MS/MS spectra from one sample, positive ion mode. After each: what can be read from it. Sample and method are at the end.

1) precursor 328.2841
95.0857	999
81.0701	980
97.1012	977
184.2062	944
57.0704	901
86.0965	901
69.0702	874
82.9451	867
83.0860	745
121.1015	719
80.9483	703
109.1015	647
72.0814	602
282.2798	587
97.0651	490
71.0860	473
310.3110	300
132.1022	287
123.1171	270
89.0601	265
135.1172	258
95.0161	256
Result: Ion C19H38NO3+, likely [M+H]+ of C19H37NO3; structure open. Elutes at 296 s.
Peak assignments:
282.2798 C18H36NO+ (CH2O2 lost)
184.2062 C12H26N+
135.1172 C10H15+
132.1022 C6H14NO2+
123.1171 C9H15+
121.1015 C9H13+
109.1015 C8H13+
97.1012 C7H13+
97.0651 C6H9O+
95.0857 C7H11+
86.0965 C5H12N+
83.0860 C6H11+
81.0701 C6H9+
72.0814 C4H10N+
71.0860 C5H11+
69.0702 C5H9+
57.0704 C4H9+

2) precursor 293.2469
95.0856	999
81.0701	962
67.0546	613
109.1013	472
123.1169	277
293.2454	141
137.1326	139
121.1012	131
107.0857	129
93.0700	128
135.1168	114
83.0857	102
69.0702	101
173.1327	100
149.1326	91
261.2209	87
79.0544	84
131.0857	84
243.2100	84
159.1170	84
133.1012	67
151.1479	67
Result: Composition C19H33O2+; not identified further. Likely class: Fatty Acyls. Elutes at 300 s.
Peak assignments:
293.2454 precursor
261.2209 C18H29O+ (CH4O lost)
243.2100 C18H27+ (CH6O2 lost)
159.1170 C12H15+
151.1479 C11H19+
149.1326 C11H17+
137.1326 C10H17+
135.1168 C10H15+
133.1012 C10H13+
131.0857 C10H11+
123.1169 C9H15+
121.1012 C9H13+
109.1013 C8H13+
107.0857 C8H11+
95.0856 C7H11+
93.0700 C7H9+
83.0857 C6H11+
81.0701 C6H9+
79.0544 C6H7+
69.0702 C5H9+
67.0546 C5H7+

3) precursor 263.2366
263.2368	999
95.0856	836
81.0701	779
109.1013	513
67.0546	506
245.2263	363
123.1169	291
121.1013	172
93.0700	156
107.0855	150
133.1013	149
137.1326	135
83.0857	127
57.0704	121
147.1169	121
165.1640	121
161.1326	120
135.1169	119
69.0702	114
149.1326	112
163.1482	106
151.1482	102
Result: Composition C18H31O+; not identified further. Likely class: Fatty Acyls. Elutes at 300 s.
Peak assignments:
263.2368 precursor
245.2263 C18H29+ (H2O lost)
165.1640 C12H21+ (C6H10O lost)
163.1482 C12H19+
161.1326 C12H17+
151.1482 C11H19+
149.1326 C11H17+
147.1169 C11H15+
137.1326 C10H17+
135.1169 C10H15+
133.1013 C10H13+
123.1169 C9H15+
121.1013 C9H13+
109.1013 C8H13+
107.0855 C8H11+
95.0856 C7H11+
93.0700 C7H9+
83.0857 C6H11+
81.0701 C6H9+
69.0702 C5H9+
67.0546 C5H7+
57.0704 C4H9+

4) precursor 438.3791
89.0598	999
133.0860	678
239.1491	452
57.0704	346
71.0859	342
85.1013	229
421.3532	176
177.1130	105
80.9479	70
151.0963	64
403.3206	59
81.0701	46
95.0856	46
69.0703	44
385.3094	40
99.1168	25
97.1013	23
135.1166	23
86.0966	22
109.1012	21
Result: Ion C23H52NO6+, likely [M+NH4]+ of C23H48O6; structure open. Likely class: Organooxygen compounds. Elutes at 302 s.
Peak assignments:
421.3532 C23H49O6+ (NH3 lost)
239.1491 C10H23O6+
151.0963 C6H15O4+
95.0856 C7H11+
85.1013 C6H13+
81.0701 C6H9+
71.0859 C5H11+
69.0703 C5H9+
57.0704 C4H9+
Structure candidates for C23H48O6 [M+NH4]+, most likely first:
2-[2-[2-[2-(2-tridecoxyethoxy)ethoxy]ethoxy]ethoxy]ethanol, CCCCCCCCCCCCCOCCOCCOCCOCCOCCO: 0.30
other: 0.70

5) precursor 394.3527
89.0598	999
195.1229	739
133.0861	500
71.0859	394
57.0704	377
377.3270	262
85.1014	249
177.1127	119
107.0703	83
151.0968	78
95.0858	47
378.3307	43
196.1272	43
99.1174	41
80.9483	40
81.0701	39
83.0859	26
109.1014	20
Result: Ion C21H48NO5+, likely [M+NH4]+ of C21H44O5; structure open. Likely class: Organooxygen compounds. Elutes at 302 s.
Peak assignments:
377.3270 C21H45O5+ (NH3 lost)
195.1229 C8H19O5+
151.0968 C6H15O4+
107.0703 C4H11O3+
99.1174 C7H15+
95.0858 C7H11+
85.1014 C6H13+
71.0859 C5H11+
57.0704 C4H9+
Structure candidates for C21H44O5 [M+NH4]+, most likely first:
2-[2-[2-(2-tridecoxyethoxy)ethoxy]ethoxy]ethanol, CCCCCCCCCCCCCOCCOCCOCCOCCO: 0.30
2-[2-[2-[2-(11-methyldodecoxy)ethoxy]ethoxy]ethoxy]ethanol, CC(C)CCCCCCCCCCOCCOCCOCCOCCO: 0.05
other: 0.65

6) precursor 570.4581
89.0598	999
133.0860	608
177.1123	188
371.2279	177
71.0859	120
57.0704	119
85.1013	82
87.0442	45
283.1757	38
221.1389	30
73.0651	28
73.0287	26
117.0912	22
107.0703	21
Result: Ion C29H64NO9+, likely [M+NH4]+ of C29H60O9; structure open. Likely class: Organooxygen compounds. Elutes at 304 s.
Peak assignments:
371.2279 C16H35O9+
177.1123 C8H17O4+
133.0860 C6H13O3+
89.0598 C4H9O2+
87.0442 C4H7O2+
85.1013 C6H13+
71.0859 C5H11+
57.0704 C4H9+
Structure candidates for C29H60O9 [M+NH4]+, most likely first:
CCCCCCCCCCCC(C)OCCOCCOCCOCCOCCOCCOCCOCCO: 0.26
CCCCCCCCCCCCCOCCOCCOCCOCCOCCOCCOCCOCCO: 0.14
CCCCCCCCCCC(CC)OCCOCCOCCOCCOCCOCCOCCOCCO (in silico): 0.04
CCCCCCC(CCCCCC)OCCOCCOCCOCCOCCOCCOCCOCCO (in silico): 0.03
other: 0.53

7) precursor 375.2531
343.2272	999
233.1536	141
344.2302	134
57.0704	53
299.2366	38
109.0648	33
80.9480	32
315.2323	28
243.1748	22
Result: Ion C23H35O4+, likely [M+H]+ of C23H34O4; structure open. Elutes at 306 s.
Peak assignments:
343.2272 C22H31O3+ (CH4O lost)
233.1536 C15H21O2+
57.0704 C4H9+
Structure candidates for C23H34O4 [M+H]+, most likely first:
COC(=O)C1CCCCC1C(=O)c1cc(C(C)(C)C)c(O)c(C(C)(C)C)c1 (in silico): 0.10
other: 0.90

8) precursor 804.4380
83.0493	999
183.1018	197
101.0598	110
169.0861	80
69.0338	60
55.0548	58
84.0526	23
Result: Unknown. Elutes at 306 s.

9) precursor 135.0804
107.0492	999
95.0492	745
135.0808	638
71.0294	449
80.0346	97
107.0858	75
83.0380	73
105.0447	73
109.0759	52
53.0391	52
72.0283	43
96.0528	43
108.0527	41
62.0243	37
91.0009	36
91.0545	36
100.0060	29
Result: Composition C9H11O+; not identified further. Elutes at 306 s.
Peak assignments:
135.0808 precursor
107.0858 C8H11+ (CO lost)
107.0492 C7H7O+ (C2H4 lost)
95.0492 C6H7O+ (C3H4 lost)
53.0391 C4H5+ (C5H6O lost)

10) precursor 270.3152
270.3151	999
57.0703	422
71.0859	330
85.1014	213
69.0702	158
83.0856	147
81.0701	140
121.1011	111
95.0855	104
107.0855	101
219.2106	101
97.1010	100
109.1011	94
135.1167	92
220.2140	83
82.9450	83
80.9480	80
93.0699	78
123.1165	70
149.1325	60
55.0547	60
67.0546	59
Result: Composition C18H40N+; not identified further. Elutes at 311 s.
Peak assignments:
270.3151 precursor
97.1010 C7H13+
85.1014 C6H13+
83.0856 C6H11+
71.0859 C5H11+
69.0702 C5H9+
57.0703 C4H9+
55.0547 C4H7+

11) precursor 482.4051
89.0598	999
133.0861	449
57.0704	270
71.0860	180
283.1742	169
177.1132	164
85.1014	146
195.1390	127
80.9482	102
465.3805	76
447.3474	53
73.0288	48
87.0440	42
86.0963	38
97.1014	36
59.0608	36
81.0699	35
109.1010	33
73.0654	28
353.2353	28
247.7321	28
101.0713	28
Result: Ion C25H56NO7+, likely [M+NH4]+ of C25H52O7; structure open. Likely class: Organooxygen compounds. Elutes at 312 s.
Peak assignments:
465.3805 C25H53O7+ (NH3 lost)
283.1742 C12H27O7+
195.1390 C12H19O2+
87.0440 C4H7O2+
85.1014 C6H13+
73.0288 C3H5O2+
71.0860 C5H11+
57.0704 C4H9+
Structure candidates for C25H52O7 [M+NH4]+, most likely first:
CCCCCCCCCCCCCOCCOCCOCCOCCOCCOCCO: 0.30
CC(C)CCCCCCCCCCOCCOCCOCCOCCOCCOCCO: 0.11
other: 0.59

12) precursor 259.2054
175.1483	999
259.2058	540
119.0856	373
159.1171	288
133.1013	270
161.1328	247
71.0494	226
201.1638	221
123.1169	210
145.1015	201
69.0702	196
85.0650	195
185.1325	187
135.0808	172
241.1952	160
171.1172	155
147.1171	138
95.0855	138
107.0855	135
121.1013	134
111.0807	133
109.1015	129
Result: Composition C18H27O+; not identified further. Likely class: Prenol lipids. Elutes at 313 s.
Peak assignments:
259.2058 precursor
241.1952 C18H25+ (H2O lost)
201.1638 C15H21+ (C3H6O lost)
185.1325 C14H17+ (C4H10O lost)
175.1483 C13H19+ (C5H8O lost)
171.1172 C13H15+ (C5H12O lost)
161.1328 C12H17+ (C6H10O lost)
159.1171 C12H15+
147.1171 C11H15+
145.1015 C11H13+
135.0808 C9H11O+
133.1013 C10H13+
123.1169 C9H15+
121.1013 C9H13+
119.0856 C9H11+
111.0807 C7H11O+
109.1015 C8H13+
107.0855 C8H11+
95.0855 C7H11+
85.0650 C5H9O+
71.0494 C4H7O+
69.0702 C5H9+

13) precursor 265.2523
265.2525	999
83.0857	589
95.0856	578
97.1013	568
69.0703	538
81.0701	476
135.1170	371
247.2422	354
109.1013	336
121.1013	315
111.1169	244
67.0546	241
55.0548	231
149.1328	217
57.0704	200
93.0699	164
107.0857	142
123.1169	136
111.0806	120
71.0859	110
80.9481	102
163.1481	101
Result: Composition C18H33O+; not identified further. Elutes at 320 s.
Peak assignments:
265.2525 precursor
247.2422 C18H31+ (H2O lost)
163.1481 C12H19+
149.1328 C11H17+
135.1170 C10H15+
123.1169 C9H15+
121.1013 C9H13+
111.1169 C8H15+
111.0806 C7H11O+
109.1013 C8H13+
107.0857 C8H11+
97.1013 C7H13+
95.0856 C7H11+
93.0699 C7H9+
83.0857 C6H11+
81.0701 C6H9+
71.0859 C5H11+
69.0703 C5H9+
67.0546 C5H7+
57.0704 C4H9+
55.0548 C4H7+

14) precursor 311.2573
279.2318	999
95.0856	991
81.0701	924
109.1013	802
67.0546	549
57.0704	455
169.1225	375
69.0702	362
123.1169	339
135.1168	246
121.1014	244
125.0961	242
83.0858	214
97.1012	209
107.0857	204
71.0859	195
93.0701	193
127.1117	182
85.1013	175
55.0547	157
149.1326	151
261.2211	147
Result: Composition C19H35O3+; not identified further. Elutes at 320 s.
Peak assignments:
279.2318 C18H31O2+ (CH4O lost)
261.2211 C18H29O+ (CH6O2 lost)
169.1225 C10H17O2+
149.1326 C11H17+
135.1168 C10H15+
127.1117 C8H15O+
125.0961 C8H13O+
123.1169 C9H15+
121.1014 C9H13+
109.1013 C8H13+
107.0857 C8H11+
97.1012 C7H13+
95.0856 C7H11+
93.0701 C7H9+
85.1013 C6H13+
83.0858 C6H11+
81.0701 C6H9+
71.0859 C5H11+
69.0702 C5H9+
67.0546 C5H7+
57.0704 C4H9+
55.0547 C4H7+

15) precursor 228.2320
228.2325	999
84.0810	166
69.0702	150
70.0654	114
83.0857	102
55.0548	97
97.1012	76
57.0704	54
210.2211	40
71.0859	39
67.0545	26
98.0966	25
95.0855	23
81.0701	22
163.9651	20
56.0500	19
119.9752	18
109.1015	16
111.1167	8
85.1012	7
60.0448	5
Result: Composition C14H30NO+; not identified further. Elutes at 321 s.
Peak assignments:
228.2325 precursor
210.2211 C14H28N+ (H2O lost)
111.1167 C8H15+
109.1015 C8H13+
98.0966 C6H12N+
97.1012 C7H13+
95.0855 C7H11+
84.0810 C5H10N+
83.0857 C6H11+
81.0701 C6H9+
71.0859 C5H11+
70.0654 C4H8N+
69.0702 C5H9+
67.0545 C5H7+
57.0704 C4H9+
56.0500 C3H6N+
55.0548 C4H7+

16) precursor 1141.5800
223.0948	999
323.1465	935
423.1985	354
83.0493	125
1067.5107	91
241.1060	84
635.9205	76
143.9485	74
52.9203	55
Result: Not annotated. Elutes at 322 s.

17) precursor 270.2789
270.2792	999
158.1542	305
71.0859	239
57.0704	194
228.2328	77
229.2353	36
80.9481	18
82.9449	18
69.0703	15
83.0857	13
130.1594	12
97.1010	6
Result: Ion C17H36NO+, likely [M+H]+ of C17H35NO; structure open. Elutes at 323 s.
Peak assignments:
270.2792 precursor
228.2328 C14H30NO+ (C3H6 lost)
158.1542 C9H20NO+
83.0857 C6H11+
71.0859 C5H11+
69.0703 C5H9+
57.0704 C4H9+

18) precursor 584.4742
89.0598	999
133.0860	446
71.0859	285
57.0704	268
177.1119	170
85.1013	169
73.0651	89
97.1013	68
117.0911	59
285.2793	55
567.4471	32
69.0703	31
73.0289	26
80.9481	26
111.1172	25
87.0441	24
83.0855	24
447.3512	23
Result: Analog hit: Polidocanol | CCCCCCCCCCCCOCCOCCOCCOCCOCCOCCOCCOCCOCCO | [M+NH4]+ | delta -15.9949 | -O. Likely C30H62O9, observed as [M+NH4]+. Suggests one oxygen fewer (a deoxy form). The link is tentative. Elutes at 323 s.
Peak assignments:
567.4471 C30H63O9+ (NH3 lost)
285.2793 C18H37O2+
177.1119 C8H17O4+
133.0860 C6H13O3+
117.0911 C6H13O2+
111.1172 C8H15+
97.1013 C7H13+
89.0598 C4H9O2+
87.0441 C4H7O2+
85.1013 C6H13+
83.0855 C6H11+
73.0651 C4H9O+
71.0859 C5H11+
69.0703 C5H9+
57.0704 C4H9+

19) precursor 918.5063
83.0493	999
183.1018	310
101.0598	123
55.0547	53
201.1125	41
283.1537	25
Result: Not annotated. Elutes at 324 s.

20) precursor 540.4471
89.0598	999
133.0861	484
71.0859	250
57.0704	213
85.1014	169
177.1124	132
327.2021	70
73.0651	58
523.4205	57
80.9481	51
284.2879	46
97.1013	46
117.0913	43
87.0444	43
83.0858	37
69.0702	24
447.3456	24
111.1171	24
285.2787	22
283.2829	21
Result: Ion C28H62NO8+, likely [M+NH4]+ of C28H58O8; structure open. Elutes at 324 s.
Peak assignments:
523.4205 C28H59O8+ (NH3 lost)
327.2021 C14H31O8+
117.0913 C6H13O2+
97.1013 C7H13+
87.0444 C4H7O2+
85.1014 C6H13+
73.0651 C4H9O+
71.0859 C5H11+
57.0704 C4H9+
Structure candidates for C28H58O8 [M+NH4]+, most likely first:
CCCCCCCCCCCCCCOCCOCCOCCOCCOCCOCCOCCO: 0.48
other: 0.52

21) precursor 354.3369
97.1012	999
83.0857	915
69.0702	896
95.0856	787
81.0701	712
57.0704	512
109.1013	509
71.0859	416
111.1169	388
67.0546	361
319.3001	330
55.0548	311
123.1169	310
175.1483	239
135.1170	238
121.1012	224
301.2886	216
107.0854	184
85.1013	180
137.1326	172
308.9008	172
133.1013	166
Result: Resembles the [M+H]+ spectrum of FA 22:1 amide (m/z 338.3417); the precursor differs by +O. Ion C22H44NO2+, neutral C22H43NO2. Reads as an extra oxygen (hydroxylated or oxidized form). The scaffold is a hypothesis. Elutes at 326 s.
Peak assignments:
319.3001 C22H39O+ (H2O + NH3 lost)
137.1326 C10H17+
135.1170 C10H15+
123.1169 C9H15+
121.1012 C9H13+
111.1169 C8H15+
109.1013 C8H13+
107.0854 C8H11+
97.1012 C7H13+
95.0856 C7H11+
85.1013 C6H13+
83.0857 C6H11+
81.0701 C6H9+
71.0859 C5H11+
69.0702 C5H9+
67.0546 C5H7+
57.0704 C4H9+
55.0548 C4H7+

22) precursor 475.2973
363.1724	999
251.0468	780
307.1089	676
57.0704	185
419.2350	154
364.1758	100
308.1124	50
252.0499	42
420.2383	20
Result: Ion C28H44O4P+, likely [M+H]+ of C28H43O4P; structure open. Likely class: Organic phosphoric acids and derivatives. Elutes at 331 s.
Peak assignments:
419.2350 C24H36O4P+ (C4H8 lost)
363.1724 C20H28O4P+
307.1089 C16H20O4P+
251.0468 C12H12O4P+
57.0704 C4H9+
Structure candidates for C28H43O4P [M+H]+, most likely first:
bis(2,4-ditert-butylphenyl) hydrogen phosphate, CC(C)(C)c1ccc(OP(=O)(O)Oc2ccc(C(C)(C)C)cc2C(C)(C)C)c(C(C)(C)C)c1: 0.30
bis(2,6-ditert-butylphenyl) hydrogen phosphate, CC(C)(C)c1cccc(C(C)(C)C)c1OP(=O)(O)Oc1c(C(C)(C)C)cccc1C(C)(C)C: 0.07
CC(C)(C)CC(C)(C)c1ccc(OP(=O)(O)Oc2ccc(C(C)(C)CC(C)(C)C)cc2)cc1: 0.04
bis(3,5-ditert-butylphenyl) hydrogen phosphate, CC(C)(C)c1cc(OP(=O)(O)Oc2cc(C(C)(C)C)cc(C(C)(C)C)c2)cc(C(C)(C)C)c1: 0.03
other: 0.56

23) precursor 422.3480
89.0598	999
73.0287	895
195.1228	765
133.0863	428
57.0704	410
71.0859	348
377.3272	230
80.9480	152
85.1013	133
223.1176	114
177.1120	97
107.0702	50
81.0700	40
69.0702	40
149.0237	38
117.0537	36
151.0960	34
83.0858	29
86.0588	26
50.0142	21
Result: Ion C22H48NO6+, likely [M+NH4]+ of C22H44O6; structure open. Likely class: Carboxylic acids and derivatives. Elutes at 334 s.
Peak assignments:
377.3272 C21H45O5+ (CH3NO lost)
223.1176 C9H19O6+
195.1228 C8H19O5+
107.0702 C4H11O3+
85.1013 C6H13+
73.0287 C3H5O2+
71.0859 C5H11+
57.0704 C4H9+
Structure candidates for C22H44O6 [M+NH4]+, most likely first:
CCCCCCCCCCCCCOCCOCCOCCOCCOC=O (in silico): 0.20
other: 0.80

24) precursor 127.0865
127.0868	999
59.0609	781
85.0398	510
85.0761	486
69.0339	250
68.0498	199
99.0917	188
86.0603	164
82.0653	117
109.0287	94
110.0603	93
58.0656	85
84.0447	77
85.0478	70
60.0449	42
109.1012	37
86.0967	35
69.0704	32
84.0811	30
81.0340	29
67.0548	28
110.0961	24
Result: Ion C6H11N2O+, likely [M+H]+ of C6H10N2O; structure open. Elutes at 335 s.
Peak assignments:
127.0868 precursor
110.0603 C6H8NO+ (NH3 lost)
99.0917 C5H11N2+ (CO lost)
86.0603 C4H8NO+ (C2H3N lost)
85.0761 C4H9N2+ (C2H2O lost)
85.0398 C3H5N2O+ (C3H6 lost)
84.0447 C4H6NO+ (C2H5N lost)
82.0653 C5H8N+ (CH3NO lost)
69.0704 C5H9+ (CH2N2O lost)
69.0339 C4H5O+ (C2H6N2 lost)
68.0498 C4H6N+ (C2H5NO lost)
60.0449 C2H6NO+ (C4H5N lost)
59.0609 C2H7N2+ (C4H4O lost)
58.0656 C3H8N+ (C3H3NO lost)
Structure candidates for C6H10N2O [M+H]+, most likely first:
2,4-dimethyl-4,5-dihydro-1H-pyrimidin-6-one, CC1=NC(C)CC(=O)N1: 0.51
2,5-dimethyl-4,5-dihydro-1H-pyrimidin-6-one, CC1=NCC(C)C(=O)N1: 0.12
2-methyl-1,4,5,6-tetrahydro-1,3-diazepin-7-one, CC1=NCCCC(=O)N1: 0.05
other: 0.32

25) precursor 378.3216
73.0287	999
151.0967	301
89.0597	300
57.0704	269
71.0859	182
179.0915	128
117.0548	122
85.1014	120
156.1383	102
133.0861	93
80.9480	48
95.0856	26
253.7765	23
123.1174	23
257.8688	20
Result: Ion C20H44NO5+, likely [M+NH4]+ of C20H40O5; structure open. Elutes at 335 s.
Peak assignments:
179.0915 C7H15O5+
156.1383 C9H18NO+
151.0967 C6H15O4+
117.0548 C5H9O3+
85.1014 C6H13+
73.0287 C3H5O2+
71.0859 C5H11+
57.0704 C4H9+
Structure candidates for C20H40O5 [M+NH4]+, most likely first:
CCCCCCCCCCCCCOCCOCCOCCOC=O (in silico): 0.17
other: 0.83

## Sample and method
Source given for the study: environmental samples
Instrument: Q Exactive
Preparation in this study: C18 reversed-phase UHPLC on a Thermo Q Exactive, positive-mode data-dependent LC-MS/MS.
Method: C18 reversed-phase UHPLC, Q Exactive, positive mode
Title: EMP 500 Metabolomics
